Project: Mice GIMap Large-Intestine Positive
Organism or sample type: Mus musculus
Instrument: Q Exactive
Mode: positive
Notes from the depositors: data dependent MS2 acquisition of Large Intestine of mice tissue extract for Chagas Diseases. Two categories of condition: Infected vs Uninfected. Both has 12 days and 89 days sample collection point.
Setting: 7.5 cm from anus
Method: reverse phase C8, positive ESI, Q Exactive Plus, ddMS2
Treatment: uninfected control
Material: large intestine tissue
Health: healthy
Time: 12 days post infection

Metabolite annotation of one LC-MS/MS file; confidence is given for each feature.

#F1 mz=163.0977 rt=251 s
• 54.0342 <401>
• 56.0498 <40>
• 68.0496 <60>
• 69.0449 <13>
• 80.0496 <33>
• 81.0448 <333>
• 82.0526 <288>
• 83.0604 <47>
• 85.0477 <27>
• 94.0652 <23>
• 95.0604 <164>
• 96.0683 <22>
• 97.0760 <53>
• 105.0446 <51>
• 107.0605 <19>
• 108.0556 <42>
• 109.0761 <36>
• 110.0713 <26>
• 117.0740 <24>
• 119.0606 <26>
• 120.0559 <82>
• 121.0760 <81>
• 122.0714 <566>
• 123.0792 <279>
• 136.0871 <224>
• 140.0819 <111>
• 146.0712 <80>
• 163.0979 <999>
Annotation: Composition C8H11N4+; not identified further. (p = 1.00).
Peak assignments: m/z 54.0342 C3H4N+ loss of C5H7N3; m/z 56.0498 C3H6N+ loss of C5H5N3; m/z 68.0496 C4H6N+ loss of C4H5N3; m/z 80.0496 C5H6N+ loss of C3H5N3; m/z 81.0448 C4H5N2+ loss of C4H6N2; m/z 83.0604 C4H7N2+ loss of C4H4N2; m/z 94.0652 C6H8N+ loss of C2H3N3; m/z 95.0604 C5H7N2+ loss of C3H4N2; m/z 97.0760 C5H9N2+ loss of C3H2N2; m/z 105.0446 C6H5N2+ loss of C2H6N2; m/z 108.0556 C5H6N3+ loss of C3H5N; m/z 109.0761 C6H9N2+ loss of C2H2N2; m/z 110.0713 C5H8N3+ loss of C3H3N; m/z 119.0606 C7H7N2+ loss of CH4N2; m/z 120.0559 C6H6N3+ loss of C2H5N; m/z 121.0760 C7H9N2+ loss of CH2N2; m/z 122.0714 C6H8N3+ loss of C2H3N; m/z 123.0792 C6H9N3+•; m/z 136.0871 C7H10N3+ loss of HCN; m/z 146.0712 C8H8N3+ loss of NH3; m/z 163.0979 C8H11N4+ precursor

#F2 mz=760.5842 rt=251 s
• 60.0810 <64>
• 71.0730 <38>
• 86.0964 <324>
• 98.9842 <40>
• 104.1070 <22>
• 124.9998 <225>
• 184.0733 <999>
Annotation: phosphatidylcholine; PC 34:1; C42H82NO8P; [M+H]+.
Peak assignments: m/z 60.0810 C3H10N+; m/z 86.0964 C5H12N+; m/z 124.9998 C2H6O4P+; m/z 184.0733 C5H15NO4P+

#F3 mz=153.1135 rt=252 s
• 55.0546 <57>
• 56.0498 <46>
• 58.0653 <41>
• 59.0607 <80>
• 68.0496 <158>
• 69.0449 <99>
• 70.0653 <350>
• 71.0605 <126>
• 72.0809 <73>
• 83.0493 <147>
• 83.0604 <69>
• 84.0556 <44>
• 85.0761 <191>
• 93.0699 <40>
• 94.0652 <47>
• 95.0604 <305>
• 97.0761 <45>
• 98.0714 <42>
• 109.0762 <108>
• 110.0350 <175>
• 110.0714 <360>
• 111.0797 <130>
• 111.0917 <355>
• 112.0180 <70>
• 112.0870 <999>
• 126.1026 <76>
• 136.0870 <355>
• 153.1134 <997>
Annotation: Composition C7H13N4+; not identified further. (p = 1.00).
Peak assignments: m/z 55.0546 C4H7+ loss of C3H6N4; m/z 56.0498 C3H6N+ loss of C4H7N3; m/z 58.0653 C3H8N+ loss of C4H5N3; m/z 59.0607 C2H7N2+ loss of C5H6N2; m/z 68.0496 C4H6N+ loss of C3H7N3; m/z 69.0449 C3H5N2+ loss of C4H8N2; m/z 70.0653 C4H8N+ loss of C3H5N3; m/z 71.0605 C3H7N2+ loss of C4H6N2; m/z 72.0809 C4H10N+ loss of C3H3N3; m/z 83.0604 C4H7N2+ loss of C3H6N2; m/z 84.0556 C3H6N3+ loss of C4H7N; m/z 85.0761 C4H9N2+ loss of C3H4N2; m/z 94.0652 C6H8N+ loss of CH5N3; m/z 95.0604 C5H7N2+ loss of C2H6N2; m/z 97.0761 C5H9N2+ loss of C2H4N2; m/z 98.0714 C4H8N3+ loss of C3H5N; m/z 109.0762 C6H9N2+ loss of CH4N2; m/z 110.0714 C5H8N3+ loss of C2H5N; m/z 111.0917 C6H11N2+ loss of CH2N2; m/z 112.0870 C5H10N3+ loss of C2H3N; m/z 126.1026 C6H12N3+ loss of HCN; m/z 136.0870 C7H10N3+ loss of NH3; m/z 153.1134 C7H13N4+ precursor

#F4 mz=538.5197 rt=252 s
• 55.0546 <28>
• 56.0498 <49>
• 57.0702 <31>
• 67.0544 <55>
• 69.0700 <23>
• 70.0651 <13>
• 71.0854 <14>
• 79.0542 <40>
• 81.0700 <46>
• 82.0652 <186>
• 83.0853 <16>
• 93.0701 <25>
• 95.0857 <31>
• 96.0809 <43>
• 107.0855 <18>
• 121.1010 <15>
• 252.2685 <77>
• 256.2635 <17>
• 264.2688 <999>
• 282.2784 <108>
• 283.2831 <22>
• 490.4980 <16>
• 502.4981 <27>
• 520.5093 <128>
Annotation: Level 3: Cer 18:1;O2/16:0 | C34H67NO3 | [M+H]+.
Peak assignments: m/z 56.0498 C3H6N+; m/z 67.0544 C5H7+; m/z 79.0542 C6H7+; m/z 81.0700 C6H9+; m/z 82.0652 C5H8N+; m/z 96.0809 C6H10N+; m/z 252.2685 C17H34N+; m/z 264.2688 C18H34N+; m/z 282.2784 C18H36NO+; m/z 520.5093 C34H66NO2+ loss of H2O

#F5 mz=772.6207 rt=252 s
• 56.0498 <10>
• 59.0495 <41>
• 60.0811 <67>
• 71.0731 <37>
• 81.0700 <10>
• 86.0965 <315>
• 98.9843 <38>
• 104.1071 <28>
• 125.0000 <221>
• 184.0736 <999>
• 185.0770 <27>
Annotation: Level 3: PC O-36:2 | C44H86NO7P | [M+H]+.
Peak assignments: m/z 59.0495 C3H7O+; m/z 60.0811 C3H10N+; m/z 86.0965 C5H12N+; m/z 125.0000 C2H6O4P+; m/z 184.0736 C5H15NO4P+

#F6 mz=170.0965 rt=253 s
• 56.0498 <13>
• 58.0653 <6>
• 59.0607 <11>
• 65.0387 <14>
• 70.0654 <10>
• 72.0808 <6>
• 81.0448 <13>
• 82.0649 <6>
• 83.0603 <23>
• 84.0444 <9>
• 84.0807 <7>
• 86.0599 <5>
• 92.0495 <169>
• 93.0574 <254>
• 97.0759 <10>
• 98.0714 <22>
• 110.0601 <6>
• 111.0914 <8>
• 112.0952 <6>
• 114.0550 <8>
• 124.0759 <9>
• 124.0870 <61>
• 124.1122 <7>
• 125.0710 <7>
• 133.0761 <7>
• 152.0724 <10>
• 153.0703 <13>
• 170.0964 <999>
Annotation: Composition C12H12N+; not identified further. Likely class: Benzene and substituted derivatives. (p = 1.00).
Peak assignments: m/z 56.0498 C3H6N+ loss of C9H6; m/z 65.0387 C5H5+ loss of C7H7N; m/z 70.0654 C4H8N+ loss of C8H4; m/z 92.0495 C6H6N+ loss of C6H6; m/z 93.0574 C6H7N+•; m/z 153.0703 C12H9+ loss of NH3; m/z 170.0964 C12H12N+ precursor

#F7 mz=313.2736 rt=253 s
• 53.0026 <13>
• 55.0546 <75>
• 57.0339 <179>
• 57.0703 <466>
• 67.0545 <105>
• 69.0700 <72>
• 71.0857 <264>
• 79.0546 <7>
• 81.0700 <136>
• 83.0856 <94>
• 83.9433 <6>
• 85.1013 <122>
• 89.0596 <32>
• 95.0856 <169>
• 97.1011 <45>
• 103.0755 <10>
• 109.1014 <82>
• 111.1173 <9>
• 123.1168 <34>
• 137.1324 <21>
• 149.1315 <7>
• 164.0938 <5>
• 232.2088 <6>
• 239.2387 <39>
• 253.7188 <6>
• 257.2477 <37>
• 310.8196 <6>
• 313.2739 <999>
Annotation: Composition C19H37O3+; not identified further. (p = 1.00).
Peak assignments: m/z 55.0546 C4H7+; m/z 57.0339 C3H5O+; m/z 57.0703 C4H9+; m/z 67.0545 C5H7+; m/z 69.0700 C5H9+; m/z 71.0857 C5H11+; m/z 81.0700 C6H9+; m/z 83.0856 C6H11+; m/z 85.1013 C6H13+; m/z 95.0856 C7H11+; m/z 97.1011 C7H13+; m/z 109.1014 C8H13+; m/z 123.1168 C9H15+ loss of C10H22O3; m/z 137.1324 C10H17+ loss of C9H20O3; m/z 257.2477 C16H33O2+ loss of C3H4O; m/z 313.2739 C19H37O3+ precursor

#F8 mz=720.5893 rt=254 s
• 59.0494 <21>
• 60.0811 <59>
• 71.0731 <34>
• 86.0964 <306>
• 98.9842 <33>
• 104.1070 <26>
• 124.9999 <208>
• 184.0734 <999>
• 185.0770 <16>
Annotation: Level 3: PC O-32:0 | C40H82NO7P | [M+H]+.
Peak assignments: m/z 60.0811 C3H10N+; m/z 86.0964 C5H12N+; m/z 124.9999 C2H6O4P+; m/z 184.0734 C5H15NO4P+

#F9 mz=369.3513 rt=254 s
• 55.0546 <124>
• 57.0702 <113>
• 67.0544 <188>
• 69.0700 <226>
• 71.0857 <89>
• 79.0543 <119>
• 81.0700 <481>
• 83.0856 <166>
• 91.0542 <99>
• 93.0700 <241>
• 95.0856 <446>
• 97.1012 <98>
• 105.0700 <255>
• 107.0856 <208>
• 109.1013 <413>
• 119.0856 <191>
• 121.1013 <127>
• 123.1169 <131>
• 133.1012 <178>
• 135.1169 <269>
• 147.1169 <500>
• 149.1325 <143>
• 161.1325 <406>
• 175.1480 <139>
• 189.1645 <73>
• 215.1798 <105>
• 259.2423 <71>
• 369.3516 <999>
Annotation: Composition C27H45+; not identified further. Likely class: Steroids and steroid derivatives. (p = 1.00).
Peak assignments: m/z 55.0546 C4H7+; m/z 57.0702 C4H9+; m/z 67.0544 C5H7+; m/z 69.0700 C5H9+; m/z 71.0857 C5H11+; m/z 79.0543 C6H7+; m/z 81.0700 C6H9+; m/z 83.0856 C6H11+; m/z 91.0542 C7H7+; m/z 93.0700 C7H9+; m/z 95.0856 C7H11+; m/z 97.1012 C7H13+; m/z 105.0700 C8H9+; m/z 107.0856 C8H11+; m/z 109.1013 C8H13+; m/z 119.0856 C9H11+; m/z 121.1013 C9H13+; m/z 123.1169 C9H15+; m/z 133.1012 C10H13+; m/z 135.1169 C10H15+; m/z 147.1169 C11H15+; m/z 149.1325 C11H17+; m/z 161.1325 C12H17+; m/z 175.1480 C13H19+ loss of C14H26; m/z 189.1645 C14H21+ loss of C13H24; m/z 215.1798 C16H23+ loss of C11H22; m/z 259.2423 C19H31+ loss of C8H14; m/z 369.3516 C27H45+ precursor

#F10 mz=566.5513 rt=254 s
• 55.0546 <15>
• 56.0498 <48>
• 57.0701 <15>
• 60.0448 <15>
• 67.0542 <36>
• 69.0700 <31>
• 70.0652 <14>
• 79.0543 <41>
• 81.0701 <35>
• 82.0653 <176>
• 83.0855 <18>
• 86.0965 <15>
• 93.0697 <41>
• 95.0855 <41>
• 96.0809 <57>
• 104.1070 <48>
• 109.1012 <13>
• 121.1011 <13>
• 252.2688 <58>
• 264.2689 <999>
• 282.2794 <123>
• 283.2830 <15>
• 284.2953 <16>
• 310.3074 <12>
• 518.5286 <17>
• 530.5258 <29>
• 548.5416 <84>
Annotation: ceramide; Cer 18:1;O2/18:0; C36H71NO3; [M+H]+.
Peak assignments: m/z 56.0498 C3H6N+; m/z 79.0543 C6H7+; m/z 82.0653 C5H8N+; m/z 93.0697 C7H9+; m/z 95.0855 C7H11+; m/z 96.0809 C6H10N+; m/z 252.2688 C17H34N+; m/z 264.2689 C18H34N+; m/z 282.2794 C18H36NO+; m/z 548.5416 C36H70NO2+ loss of H2O

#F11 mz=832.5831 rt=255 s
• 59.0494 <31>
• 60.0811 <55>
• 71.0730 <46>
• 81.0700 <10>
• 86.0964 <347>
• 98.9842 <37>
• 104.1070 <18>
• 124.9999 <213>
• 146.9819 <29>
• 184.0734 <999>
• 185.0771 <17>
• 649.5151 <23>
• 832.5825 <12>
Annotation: [M+H]+ of PC 40:7, C48H82NO8P. (p = 0.93).
Peak assignments: m/z 60.0811 C3H10N+; m/z 86.0964 C5H12N+; m/z 124.9999 C2H6O4P+; m/z 184.0734 C5H15NO4P+; m/z 832.5825 C48H83NO8P+ precursor

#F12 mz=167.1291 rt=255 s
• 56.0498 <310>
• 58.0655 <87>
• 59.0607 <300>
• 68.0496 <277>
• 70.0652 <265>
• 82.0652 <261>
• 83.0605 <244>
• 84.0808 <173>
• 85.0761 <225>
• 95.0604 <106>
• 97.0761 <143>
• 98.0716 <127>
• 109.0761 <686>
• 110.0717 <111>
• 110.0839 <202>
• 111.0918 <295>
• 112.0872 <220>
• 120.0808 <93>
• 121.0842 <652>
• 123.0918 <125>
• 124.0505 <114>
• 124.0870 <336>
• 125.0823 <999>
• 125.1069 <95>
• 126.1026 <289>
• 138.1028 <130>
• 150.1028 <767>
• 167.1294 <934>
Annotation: Composition C8H15N4+; not identified further. (p = 0.98).
Peak assignments: m/z 56.0498 C3H6N+ loss of C5H9N3; m/z 58.0655 C3H8N+ loss of C5H7N3; m/z 59.0607 C2H7N2+ loss of C6H8N2; m/z 68.0496 C4H6N+ loss of C4H9N3; m/z 70.0652 C4H8N+ loss of C4H7N3; m/z 82.0652 C5H8N+ loss of C3H7N3; m/z 83.0605 C4H7N2+ loss of C4H8N2; m/z 84.0808 C5H10N+ loss of C3H5N3; m/z 85.0761 C4H9N2+ loss of C4H6N2; m/z 95.0604 C5H7N2+ loss of C3H8N2; m/z 97.0761 C5H9N2+ loss of C3H6N2; m/z 98.0716 C4H8N3+ loss of C4H7N; m/z 109.0761 C6H9N2+ loss of C2H6N2; m/z 110.0717 C5H8N3+ loss of C3H7N; m/z 111.0918 C6H11N2+ loss of C2H4N2; m/z 112.0872 C5H10N3+ loss of C3H5N; m/z 123.0918 C7H11N2+ loss of CH4N2; m/z 124.0870 C6H10N3+ loss of C2H5N; m/z 125.0823 C5H9N4+ loss of C3H6; m/z 125.1069 C7H13N2+ loss of CH2N2; m/z 126.1026 C6H12N3+ loss of C2H3N; m/z 138.1028 C7H12N3+ loss of CH3N; m/z 150.1028 C8H12N3+ loss of NH3; m/z 167.1294 C8H15N4+ precursor

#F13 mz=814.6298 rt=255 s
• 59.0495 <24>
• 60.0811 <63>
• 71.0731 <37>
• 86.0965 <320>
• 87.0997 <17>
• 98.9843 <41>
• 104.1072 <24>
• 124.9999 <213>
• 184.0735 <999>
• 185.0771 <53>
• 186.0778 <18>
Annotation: phosphatidylcholine; PC 38:2; C46H88NO8P; [M+H]+.
Peak assignments: m/z 60.0811 C3H10N+; m/z 86.0965 C5H12N+; m/z 98.9843 H4O4P+; m/z 124.9999 C2H6O4P+; m/z 184.0735 C5H15NO4P+

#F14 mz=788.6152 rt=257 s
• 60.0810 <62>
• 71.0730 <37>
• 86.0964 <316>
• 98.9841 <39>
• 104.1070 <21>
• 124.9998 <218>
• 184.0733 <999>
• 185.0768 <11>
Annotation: Level 3: PC 36:1 | C44H86NO8P | [M+H]+.
Peak assignments: m/z 60.0810 C3H10N+; m/z 86.0964 C5H12N+; m/z 124.9998 C2H6O4P+; m/z 184.0733 C5H15NO4P+

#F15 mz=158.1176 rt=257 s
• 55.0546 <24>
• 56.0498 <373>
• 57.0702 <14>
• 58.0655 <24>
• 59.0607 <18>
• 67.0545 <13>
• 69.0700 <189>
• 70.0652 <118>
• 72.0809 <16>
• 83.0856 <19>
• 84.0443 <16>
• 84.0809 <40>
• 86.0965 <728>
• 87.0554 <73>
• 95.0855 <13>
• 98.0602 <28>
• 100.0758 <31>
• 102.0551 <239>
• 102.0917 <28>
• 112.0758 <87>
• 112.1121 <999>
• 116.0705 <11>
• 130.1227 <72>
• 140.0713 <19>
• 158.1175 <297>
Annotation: Likely formula C8H15NO2 ([M+H]+, ion C8H16NO2+). Likely class: Carboxylic acids and derivatives. (p = 0.88).
Peak assignments: m/z 56.0498 C3H6N+ loss of C5H10O2; m/z 69.0700 C5H9+ loss of C3H7NO2; m/z 70.0652 C4H8N+ loss of C4H8O2; m/z 84.0809 C5H10N+ loss of C3H6O2; m/z 86.0965 C5H12N+ loss of C3H4O2; m/z 102.0551 C4H8NO2+ loss of C4H8; m/z 112.0758 C6H10NO+ loss of C2H6O; m/z 112.1121 C7H14N+ loss of CH2O2; m/z 130.1227 C7H16NO+ loss of CO; m/z 158.1175 C8H16NO2+ precursor
Chance of each structure for C8H15NO2 [M+H]+: 2-(ethenylamino)-4-methylpentanoic acid, C=CNC(CC(C)C)C(=O)O 13%; 2-methyl-4-(2-methylpropyl)-1,3-oxazolidin-5-one, CC(C)CC1NC(C)OC1=O 4%; other 83%

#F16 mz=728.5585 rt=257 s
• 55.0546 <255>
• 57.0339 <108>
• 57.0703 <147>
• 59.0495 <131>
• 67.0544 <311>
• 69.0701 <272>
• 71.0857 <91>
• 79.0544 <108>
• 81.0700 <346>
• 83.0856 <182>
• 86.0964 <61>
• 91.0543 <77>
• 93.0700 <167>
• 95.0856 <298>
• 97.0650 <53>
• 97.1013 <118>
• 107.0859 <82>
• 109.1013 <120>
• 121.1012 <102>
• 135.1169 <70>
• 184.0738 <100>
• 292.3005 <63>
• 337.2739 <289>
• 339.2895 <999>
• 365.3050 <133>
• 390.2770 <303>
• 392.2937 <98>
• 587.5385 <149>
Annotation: Composition C41H79NO7P+; not identified further. Likely class: Glycerophospholipids. (p = 0.92).
Peak assignments: m/z 55.0546 C4H7+; m/z 57.0339 C3H5O+; m/z 57.0703 C4H9+; m/z 59.0495 C3H7O+; m/z 67.0544 C5H7+; m/z 69.0701 C5H9+; m/z 71.0857 C5H11+; m/z 79.0544 C6H7+; m/z 81.0700 C6H9+; m/z 83.0856 C6H11+; m/z 86.0964 C5H12N+; m/z 91.0543 C7H7+; m/z 93.0700 C7H9+; m/z 95.0856 C7H11+; m/z 97.0650 C6H9O+; m/z 97.1013 C7H13+; m/z 107.0859 C8H11+; m/z 109.1013 C8H13+; m/z 121.1012 C9H13+; m/z 135.1169 C10H15+; m/z 184.0738 C5H15NO4P+; m/z 292.3005 C20H38N+; m/z 337.2739 C21H37O3+; m/z 339.2895 C21H39O3+; m/z 365.3050 C23H41O3+; m/z 390.2770 C20H41NO4P+; m/z 587.5385 C39H71O3+ loss of C2H8NO4P

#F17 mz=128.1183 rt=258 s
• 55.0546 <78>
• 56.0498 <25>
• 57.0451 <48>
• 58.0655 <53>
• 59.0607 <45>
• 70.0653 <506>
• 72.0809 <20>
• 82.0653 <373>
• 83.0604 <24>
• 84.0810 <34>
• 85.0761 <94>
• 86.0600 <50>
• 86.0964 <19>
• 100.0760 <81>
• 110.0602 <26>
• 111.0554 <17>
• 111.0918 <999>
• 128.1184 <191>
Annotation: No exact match. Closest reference: 2-(Piperazin-1-yl)ethanamine, NCCN1CCNCC1 ([M+H]+ 130.1339), shifted by -2.0157 (-H2). (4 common, 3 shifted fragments) Formula C6H13N3, [M+H]+. The formula is firmer than the structure.
Peak assignments: m/z 56.0498 C3H6N+ loss of C3H8N2; m/z 58.0655 C3H8N+ loss of C3H6N2; m/z 70.0653 C4H8N+ loss of C2H6N2; m/z 72.0809 C4H10N+ loss of C2H4N2; m/z 82.0653 C5H8N+ loss of CH6N2; m/z 84.0810 C5H10N+ loss of CH4N2; m/z 85.0761 C4H9N2+ loss of C2H5N; m/z 111.0918 C6H11N2+ loss of NH3; m/z 128.1184 C6H14N3+ precursor

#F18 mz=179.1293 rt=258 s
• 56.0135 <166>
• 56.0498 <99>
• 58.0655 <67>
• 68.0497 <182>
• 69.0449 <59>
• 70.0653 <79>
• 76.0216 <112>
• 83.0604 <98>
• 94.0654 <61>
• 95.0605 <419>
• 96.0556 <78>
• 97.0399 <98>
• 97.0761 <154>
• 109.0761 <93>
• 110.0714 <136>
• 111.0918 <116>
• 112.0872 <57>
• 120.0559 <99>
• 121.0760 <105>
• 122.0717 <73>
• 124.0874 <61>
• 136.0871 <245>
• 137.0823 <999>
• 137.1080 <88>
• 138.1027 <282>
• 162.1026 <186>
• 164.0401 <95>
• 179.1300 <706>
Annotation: Composition C9H15N4+; not identified further. (p = 1.00).
Peak assignments: m/z 56.0498 C3H6N+ loss of C6H9N3; m/z 58.0655 C3H8N+ loss of C6H7N3; m/z 68.0497 C4H6N+ loss of C5H9N3; m/z 69.0449 C3H5N2+ loss of C6H10N2; m/z 70.0653 C4H8N+ loss of C5H7N3; m/z 83.0604 C4H7N2+ loss of C5H8N2; m/z 94.0654 C6H8N+ loss of C3H7N3; m/z 95.0605 C5H7N2+ loss of C4H8N2; m/z 96.0556 C4H6N3+ loss of C5H9N; m/z 97.0761 C5H9N2+ loss of C4H6N2; m/z 109.0761 C6H9N2+ loss of C3H6N2; m/z 110.0714 C5H8N3+ loss of C4H7N; m/z 111.0918 C6H11N2+ loss of C3H4N2; m/z 112.0872 C5H10N3+ loss of C4H5N; m/z 120.0559 C6H6N3+ loss of C3H9N; m/z 121.0760 C7H9N2+ loss of C2H6N2; m/z 122.0717 C6H8N3+ loss of C3H7N; m/z 124.0874 C6H10N3+ loss of C3H5N; m/z 136.0871 C7H10N3+ loss of C2H5N; m/z 137.0823 C6H9N4+ loss of C3H6; m/z 137.1080 C8H13N2+ loss of CH2N2; m/z 138.1027 C7H12N3+ loss of C2H3N; m/z 162.1026 C9H12N3+ loss of NH3; m/z 179.1300 C9H15N4+ precursor

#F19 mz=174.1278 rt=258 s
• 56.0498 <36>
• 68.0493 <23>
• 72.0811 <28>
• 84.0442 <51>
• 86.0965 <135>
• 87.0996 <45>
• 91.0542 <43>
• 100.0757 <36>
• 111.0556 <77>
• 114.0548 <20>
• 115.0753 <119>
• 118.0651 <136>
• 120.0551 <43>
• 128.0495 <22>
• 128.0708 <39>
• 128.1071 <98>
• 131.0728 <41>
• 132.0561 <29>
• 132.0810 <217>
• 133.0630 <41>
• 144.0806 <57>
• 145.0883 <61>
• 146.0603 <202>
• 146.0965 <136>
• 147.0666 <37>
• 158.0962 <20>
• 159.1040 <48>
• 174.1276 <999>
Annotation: Composition C12H16N+; not identified further. (p = 1.00).
Peak assignments: m/z 56.0498 C3H6N+ loss of C9H10; m/z 68.0493 C4H6N+ loss of C8H10; m/z 72.0811 C4H10N+ loss of C8H6; m/z 86.0965 C5H12N+ loss of C7H4; m/z 91.0542 C7H7+ loss of C5H9N; m/z 118.0651 C8H8N+ loss of C4H8; m/z 131.0728 C9H9N+•; m/z 132.0810 C9H10N+ loss of C3H6; m/z 144.0806 C10H10N+ loss of C2H6; m/z 145.0883 C10H11N+•; m/z 146.0965 C10H12N+ loss of C2H4; m/z 158.0962 C11H12N+ loss of CH4; m/z 159.1040 C11H13N+•; m/z 174.1276 C12H16N+ precursor
Chance of each structure: 2,2,4-Trimethyl-1,2-dihydroquinoline, CC1=CC(C)(C)Nc2ccccc21 as [M+H]+ 15%; 2-(1,2,3,4-tetrahydroquinolin-2-yl)propan-2-ol, CC(C)(O)C1CCc2ccccc2N1 as [M+H-H2O]+ 4%; other 81%

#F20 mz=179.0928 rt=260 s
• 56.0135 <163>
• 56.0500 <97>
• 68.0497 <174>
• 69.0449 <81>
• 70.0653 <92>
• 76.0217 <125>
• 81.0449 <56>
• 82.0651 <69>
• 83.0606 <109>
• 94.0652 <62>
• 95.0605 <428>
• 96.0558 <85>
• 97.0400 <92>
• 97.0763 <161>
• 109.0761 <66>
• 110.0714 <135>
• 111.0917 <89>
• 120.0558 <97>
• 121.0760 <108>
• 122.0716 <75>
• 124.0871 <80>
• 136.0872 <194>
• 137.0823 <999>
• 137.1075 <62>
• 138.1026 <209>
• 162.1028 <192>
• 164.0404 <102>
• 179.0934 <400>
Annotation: Composition C8H11N4O+; not identified further. (p = 0.97).
Peak assignments: m/z 56.0135 C2H2NO+ loss of C6H9N3; m/z 56.0500 C3H6N+ loss of C5H5N3O; m/z 68.0497 C4H6N+ loss of C4H5N3O; m/z 69.0449 C3H5N2+ loss of C5H6N2O; m/z 70.0653 C4H8N+ loss of C4H3N3O; m/z 81.0449 C4H5N2+ loss of C4H6N2O; m/z 82.0651 C5H8N+ loss of C3H3N3O; m/z 83.0606 C4H7N2+ loss of C4H4N2O; m/z 94.0652 C6H8N+ loss of C2H3N3O; m/z 95.0605 C5H7N2+ loss of C3H4N2O; m/z 96.0558 C4H6N3+ loss of C4H5NO; m/z 97.0400 C4H5N2O+ loss of C4H6N2; m/z 97.0763 C5H9N2+ loss of C3H2N2O; m/z 109.0761 C6H9N2+ loss of C2H2N2O; m/z 110.0714 C5H8N3+ loss of C3H3NO; m/z 111.0917 C6H11N2+ loss of C2N2O; m/z 120.0558 C6H6N3+ loss of C2H5NO; m/z 121.0760 C7H9N2+ loss of CH2N2O; m/z 122.0716 C6H8N3+ loss of C2H3NO; m/z 124.0871 C6H10N3+ loss of C2HNO; m/z 136.0872 C7H10N3+ loss of HNCO; m/z 137.0823 C6H9N4+ loss of C2H2O; m/z 179.0934 C8H11N4O+ precursor

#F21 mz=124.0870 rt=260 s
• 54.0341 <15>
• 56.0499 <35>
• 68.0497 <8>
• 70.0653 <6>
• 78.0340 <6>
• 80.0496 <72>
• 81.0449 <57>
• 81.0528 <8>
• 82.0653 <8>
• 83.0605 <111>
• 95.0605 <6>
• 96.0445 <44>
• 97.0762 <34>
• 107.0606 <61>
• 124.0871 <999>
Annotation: Composition C6H10N3+; not identified further. (p = 1.00).
Peak assignments: m/z 54.0341 C3H4N+ loss of C3H6N2; m/z 56.0499 C3H6N+ loss of C3H4N2; m/z 68.0497 C4H6N+ loss of C2H4N2; m/z 70.0653 C4H8N+ loss of C2H2N2; m/z 78.0340 C5H4N+ loss of CH6N2; m/z 80.0496 C5H6N+ loss of CH4N2; m/z 81.0449 C4H5N2+ loss of C2H5N; m/z 82.0653 C5H8N+ loss of CH2N2; m/z 83.0605 C4H7N2+ loss of C2H3N; m/z 95.0605 C5H7N2+ loss of CH3N; m/z 97.0762 C5H9N2+ loss of HCN; m/z 107.0606 C6H7N2+ loss of NH3; m/z 124.0871 C6H10N3+ precursor

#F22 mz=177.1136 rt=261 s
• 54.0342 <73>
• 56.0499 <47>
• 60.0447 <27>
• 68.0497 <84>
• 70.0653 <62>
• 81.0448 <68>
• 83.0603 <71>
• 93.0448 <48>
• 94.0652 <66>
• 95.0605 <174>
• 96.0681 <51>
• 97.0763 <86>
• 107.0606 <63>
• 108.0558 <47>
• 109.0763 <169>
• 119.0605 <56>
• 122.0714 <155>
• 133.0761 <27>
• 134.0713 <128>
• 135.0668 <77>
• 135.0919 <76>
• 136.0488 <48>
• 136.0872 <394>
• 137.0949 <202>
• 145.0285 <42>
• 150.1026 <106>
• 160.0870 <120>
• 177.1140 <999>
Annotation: Composition C9H13N4+; not identified further. (p = 1.00).
Peak assignments: m/z 54.0342 C3H4N+ loss of C6H9N3; m/z 56.0499 C3H6N+ loss of C6H7N3; m/z 68.0497 C4H6N+ loss of C5H7N3; m/z 70.0653 C4H8N+ loss of C5H5N3; m/z 81.0448 C4H5N2+ loss of C5H8N2; m/z 83.0603 C4H7N2+ loss of C5H6N2; m/z 93.0448 C5H5N2+ loss of C4H8N2; m/z 94.0652 C6H8N+ loss of C3H5N3; m/z 95.0605 C5H7N2+ loss of C4H6N2; m/z 97.0763 C5H9N2+ loss of C4H4N2; m/z 107.0606 C6H7N2+ loss of C3H6N2; m/z 108.0558 C5H6N3+ loss of C4H7N; m/z 109.0763 C6H9N2+ loss of C3H4N2; m/z 119.0605 C7H7N2+ loss of C2H6N2; m/z 122.0714 C6H8N3+ loss of C3H5N; m/z 133.0761 C8H9N2+ loss of CH4N2; m/z 134.0713 C7H8N3+ loss of C2H5N; m/z 135.0668 C6H7N4+ loss of C3H6; m/z 135.0919 C8H11N2+ loss of CH2N2; m/z 136.0872 C7H10N3+ loss of C2H3N; m/z 137.0949 C7H11N3+•; m/z 150.1026 C8H12N3+ loss of HCN; m/z 160.0870 C9H10N3+ loss of NH3; m/z 177.1140 C9H13N4+ precursor
